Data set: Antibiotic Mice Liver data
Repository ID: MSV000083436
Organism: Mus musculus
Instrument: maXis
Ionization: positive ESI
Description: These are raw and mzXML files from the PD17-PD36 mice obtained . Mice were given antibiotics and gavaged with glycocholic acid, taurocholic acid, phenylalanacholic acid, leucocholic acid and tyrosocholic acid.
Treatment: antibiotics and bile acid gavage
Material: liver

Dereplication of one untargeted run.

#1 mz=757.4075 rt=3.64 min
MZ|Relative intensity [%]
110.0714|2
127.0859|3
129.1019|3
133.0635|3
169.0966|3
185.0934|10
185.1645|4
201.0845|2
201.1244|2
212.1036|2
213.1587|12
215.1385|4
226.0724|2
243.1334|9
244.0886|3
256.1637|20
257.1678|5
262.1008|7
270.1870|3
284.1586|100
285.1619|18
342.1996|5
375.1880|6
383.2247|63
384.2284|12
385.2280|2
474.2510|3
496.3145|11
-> Unassigned.

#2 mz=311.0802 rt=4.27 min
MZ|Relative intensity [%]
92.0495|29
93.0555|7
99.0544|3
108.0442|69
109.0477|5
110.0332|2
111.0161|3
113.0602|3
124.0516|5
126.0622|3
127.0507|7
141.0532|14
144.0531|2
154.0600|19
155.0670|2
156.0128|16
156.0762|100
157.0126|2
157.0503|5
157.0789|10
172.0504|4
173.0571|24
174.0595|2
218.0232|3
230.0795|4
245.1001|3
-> [M+H]+, C12H14N4O4S, c1cc(S(=O)(=O)Nc2cc(OC)nc(OC)n2)ccc1N, Sulfadimethoxine [level 2] Ambiguous: Sulfadoxine (COc1ncnc(NS(=O)(=O)c2ccc(N)cc2)c1OC) fits too. Belongs to Benzenoids / Benzene and substituted derivatives.
Peak assignments: 218.0232 = C6H8N3O4S+ (C6H7N lost) | 173.0571 = C9H7N3O+• | 157.0503 = C8H5N4+ | 156.0762 = C6H10N3O2+ | 154.0600 = C6H8N3O2+ | 127.0507 = C5H7N2O2+ | 108.0442 = C6H6NO+ | 99.0544 = C4H7N2O+ | 92.0495 = C6H6N+

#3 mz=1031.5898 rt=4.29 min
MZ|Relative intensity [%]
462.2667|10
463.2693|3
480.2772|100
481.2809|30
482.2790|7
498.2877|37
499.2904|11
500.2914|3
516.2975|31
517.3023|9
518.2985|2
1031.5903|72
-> The ion is C52H91N2O14S2+. Class: Steroids and steroid derivatives.

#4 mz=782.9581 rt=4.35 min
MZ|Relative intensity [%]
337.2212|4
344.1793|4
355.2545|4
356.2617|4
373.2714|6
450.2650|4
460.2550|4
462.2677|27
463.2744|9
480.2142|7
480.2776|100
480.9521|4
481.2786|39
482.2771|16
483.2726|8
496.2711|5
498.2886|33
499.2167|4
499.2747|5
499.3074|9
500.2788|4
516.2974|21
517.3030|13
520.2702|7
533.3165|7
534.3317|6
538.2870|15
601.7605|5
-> Not annotated.

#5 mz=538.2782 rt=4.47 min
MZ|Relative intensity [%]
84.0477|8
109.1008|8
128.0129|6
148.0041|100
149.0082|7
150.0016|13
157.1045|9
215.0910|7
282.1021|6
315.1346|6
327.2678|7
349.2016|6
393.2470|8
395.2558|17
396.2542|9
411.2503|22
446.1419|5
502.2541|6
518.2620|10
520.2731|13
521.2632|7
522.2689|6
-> Best ion formula, uncertain: C26H45NNaO7S+. Class: Steroids and steroid derivatives.
Peak assignments: 349.2016 = C17H33O5S+ | 327.2678 = C23H35O+ | 215.0910 = C10H15O5+ | 157.1045 = C9H17S+ | 148.0041 = C2H7NNaO3S+ | 109.1008 = C8H13+

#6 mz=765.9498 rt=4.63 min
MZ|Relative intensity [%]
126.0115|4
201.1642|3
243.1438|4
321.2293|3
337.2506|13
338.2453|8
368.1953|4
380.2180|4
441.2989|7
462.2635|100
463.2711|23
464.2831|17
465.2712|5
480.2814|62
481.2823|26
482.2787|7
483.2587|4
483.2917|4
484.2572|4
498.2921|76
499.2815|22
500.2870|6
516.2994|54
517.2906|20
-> Unknown.

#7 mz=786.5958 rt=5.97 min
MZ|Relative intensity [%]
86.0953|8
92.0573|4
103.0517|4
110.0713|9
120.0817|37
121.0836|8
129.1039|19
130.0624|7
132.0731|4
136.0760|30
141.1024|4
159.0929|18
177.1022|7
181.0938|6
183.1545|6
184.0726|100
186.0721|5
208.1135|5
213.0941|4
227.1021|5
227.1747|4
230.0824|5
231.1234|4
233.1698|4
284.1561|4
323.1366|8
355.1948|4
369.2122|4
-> Level 3: PC 36:2 | C44H84NO8P | [M+H]+.
Peak assignments: 136.0760 = C8H10NO+ | 86.0953 = C5H12N+

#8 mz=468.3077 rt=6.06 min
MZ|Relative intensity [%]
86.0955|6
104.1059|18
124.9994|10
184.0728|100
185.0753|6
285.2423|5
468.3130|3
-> Level 3: LPC 14:0 | C22H46NO7P | [M+H]+. The spectrum gives chain length, not branching or attachment site.
Peak assignments: 285.2423 = C17H33O3+ | 124.9994 = C2H6O4P+ | 104.1059 = C5H14NO+ | 86.0955 = C5H12N+

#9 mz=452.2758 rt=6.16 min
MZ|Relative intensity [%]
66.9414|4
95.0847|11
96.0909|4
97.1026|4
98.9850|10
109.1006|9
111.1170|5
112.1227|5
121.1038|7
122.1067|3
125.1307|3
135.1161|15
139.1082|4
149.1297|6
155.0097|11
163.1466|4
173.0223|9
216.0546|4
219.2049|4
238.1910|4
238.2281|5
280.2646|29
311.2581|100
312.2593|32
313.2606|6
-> [M+H]+ of LPE 16:1, C21H42NO7P (rule-based lipid annotation).
Peak assignments: 311.2581 = C19H35O3+ | 155.0097 = C3H8O5P+ | 135.1161 = C10H15+ | 111.1170 = C8H15+ | 109.1006 = C8H13+ | 95.0847 = C7H11+

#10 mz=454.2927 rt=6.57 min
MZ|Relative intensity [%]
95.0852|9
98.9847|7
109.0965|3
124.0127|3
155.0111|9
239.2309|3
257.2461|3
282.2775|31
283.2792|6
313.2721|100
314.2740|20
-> Level 3: LPE 16:0 | C21H44NO7P | [M+H]+.
Peak assignments: 313.2721 = C19H37O3+ | 282.2775 = C18H36NO+ | 98.9847 = H4O4P+ | 95.0852 = C7H11+

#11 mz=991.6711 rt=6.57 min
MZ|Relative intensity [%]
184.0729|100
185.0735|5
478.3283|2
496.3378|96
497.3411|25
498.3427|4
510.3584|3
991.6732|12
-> The ion is C48H101N2O14P2+. Class: Glycerophospholipids.
Peak assignments: 991.6732 = C48H101N2O14P2+ precursor | 496.3378 = C24H51NO7P+

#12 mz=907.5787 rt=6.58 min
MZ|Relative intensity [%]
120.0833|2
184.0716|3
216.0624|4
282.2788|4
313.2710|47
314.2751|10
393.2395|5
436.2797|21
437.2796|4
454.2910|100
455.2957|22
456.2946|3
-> The ion is C42H89N2O14P2+. Class: Glycerophospholipids.
Peak assignments: 454.2910 = C21H45NO7P+ | 436.2797 = C21H43NO6P+

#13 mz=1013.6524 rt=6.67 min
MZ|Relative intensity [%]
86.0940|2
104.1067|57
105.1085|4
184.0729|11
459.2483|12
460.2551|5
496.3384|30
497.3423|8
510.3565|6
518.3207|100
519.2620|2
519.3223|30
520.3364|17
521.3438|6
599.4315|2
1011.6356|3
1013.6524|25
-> The ion is C48H100N2NaO14P2+. Class: Glycerophospholipids.
Peak assignments: 1013.6524 = C48H100N2NaO14P2+ precursor | 104.1067 = C5H14NO+

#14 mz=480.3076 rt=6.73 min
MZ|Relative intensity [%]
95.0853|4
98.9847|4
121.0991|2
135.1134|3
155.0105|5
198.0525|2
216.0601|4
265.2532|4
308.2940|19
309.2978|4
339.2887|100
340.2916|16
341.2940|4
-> [M+H]+ of LPE 18:1, C23H46NO7P (rule-based lipid annotation). Double-bond position and branching are not determined.
Peak assignments: 339.2887 = C21H39O3+ | 308.2940 = C20H38NO+ | 155.0105 = C3H8O5P+ | 98.9847 = H4O4P+

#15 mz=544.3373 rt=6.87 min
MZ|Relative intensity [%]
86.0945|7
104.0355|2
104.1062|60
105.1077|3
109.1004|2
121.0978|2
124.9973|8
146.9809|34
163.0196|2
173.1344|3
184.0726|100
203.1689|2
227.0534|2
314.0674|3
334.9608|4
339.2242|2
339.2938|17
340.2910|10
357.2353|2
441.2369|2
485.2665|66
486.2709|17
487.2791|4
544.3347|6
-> The ion is C26H52NNaO7P+. Class: Glycerophospholipids.
Peak assignments: 544.3347 = C26H52NNaO7P+ precursor | 487.2791 = C23H45NaO7P+ (C3H7N lost) | 146.9809 = C2H5NaO4P+ | 104.1062 = C5H14NO+

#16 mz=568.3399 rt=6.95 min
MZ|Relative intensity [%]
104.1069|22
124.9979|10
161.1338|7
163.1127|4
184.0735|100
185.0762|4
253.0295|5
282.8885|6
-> LPC 22:6, C30H50NO7P, [M+H]+; lysophosphatidylcholine by its class-specific fragments.
Peak assignments: 104.1069 = C5H14NO+

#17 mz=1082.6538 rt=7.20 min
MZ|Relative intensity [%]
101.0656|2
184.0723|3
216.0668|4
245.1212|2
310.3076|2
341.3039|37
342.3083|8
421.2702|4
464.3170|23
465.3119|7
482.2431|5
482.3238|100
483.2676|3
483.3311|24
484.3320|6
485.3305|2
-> Not annotated.

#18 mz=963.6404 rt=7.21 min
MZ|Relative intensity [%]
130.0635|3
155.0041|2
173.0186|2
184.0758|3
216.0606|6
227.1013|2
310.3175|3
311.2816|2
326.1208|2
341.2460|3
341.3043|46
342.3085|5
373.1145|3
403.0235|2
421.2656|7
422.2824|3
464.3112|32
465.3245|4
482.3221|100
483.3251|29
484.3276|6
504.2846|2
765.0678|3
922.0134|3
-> The ion is C46H97N2O14P2+. Class: Glycerophospholipids.
Peak assignments: 482.3221 = C23H49NO7P+ | 464.3112 = C23H47NO6P+ | 341.3043 = C21H41O3+

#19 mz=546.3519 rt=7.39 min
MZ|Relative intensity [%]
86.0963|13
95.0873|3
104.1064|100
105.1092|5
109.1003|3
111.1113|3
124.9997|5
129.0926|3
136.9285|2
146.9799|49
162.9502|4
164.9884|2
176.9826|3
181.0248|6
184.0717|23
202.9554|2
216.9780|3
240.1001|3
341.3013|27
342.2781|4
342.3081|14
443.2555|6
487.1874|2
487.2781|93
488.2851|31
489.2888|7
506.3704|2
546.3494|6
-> [M+Na]+ of C26H54NO7P. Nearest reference: LPC 18:0; the fit is partial. (lysophosphatidylcholine).
Peak assignments: 546.3494 = C26H54NNaO7P+ precursor | 487.2781 = C23H45NaO7P+ (C3H9N lost) | 104.1064 = C5H14NO+ | 86.0963 = C5H12N+

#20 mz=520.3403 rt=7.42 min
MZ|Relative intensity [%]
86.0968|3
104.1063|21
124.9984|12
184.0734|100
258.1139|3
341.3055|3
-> lysophosphatidylcholine; LPC 18:2; C26H50NO7P; [M+H]+.
Peak assignments: 124.9984 = C2H6O4P+ | 104.1063 = C5H14NO+

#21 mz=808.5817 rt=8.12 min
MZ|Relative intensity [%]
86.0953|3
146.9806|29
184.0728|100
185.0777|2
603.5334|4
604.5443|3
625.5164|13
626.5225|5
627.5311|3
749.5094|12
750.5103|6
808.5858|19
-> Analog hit: PC 36:1 | [M+Na]+ | delta -2.0157 | -H2. That gives C44H84NO8P ([M+Na]+). The link is tentative.
Peak assignments: 808.5858 = C44H84NNaO8P+ precursor | 749.5094 = C41H75NaO8P+ (C3H9N lost) | 603.5334 = C39H71O4+ | 146.9806 = C2H5NaO4P+

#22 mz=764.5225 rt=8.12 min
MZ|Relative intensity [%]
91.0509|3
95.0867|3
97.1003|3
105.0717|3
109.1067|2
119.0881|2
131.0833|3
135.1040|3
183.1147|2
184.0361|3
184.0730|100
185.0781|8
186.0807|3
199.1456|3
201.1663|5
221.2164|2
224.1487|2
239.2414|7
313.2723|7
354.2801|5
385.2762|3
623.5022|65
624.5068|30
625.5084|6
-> The ion is C43H75NO8P+. Class: Glycerophospholipids.
Peak assignments: 623.5022 = C41H67O4+ | 313.2723 = C19H37O3+
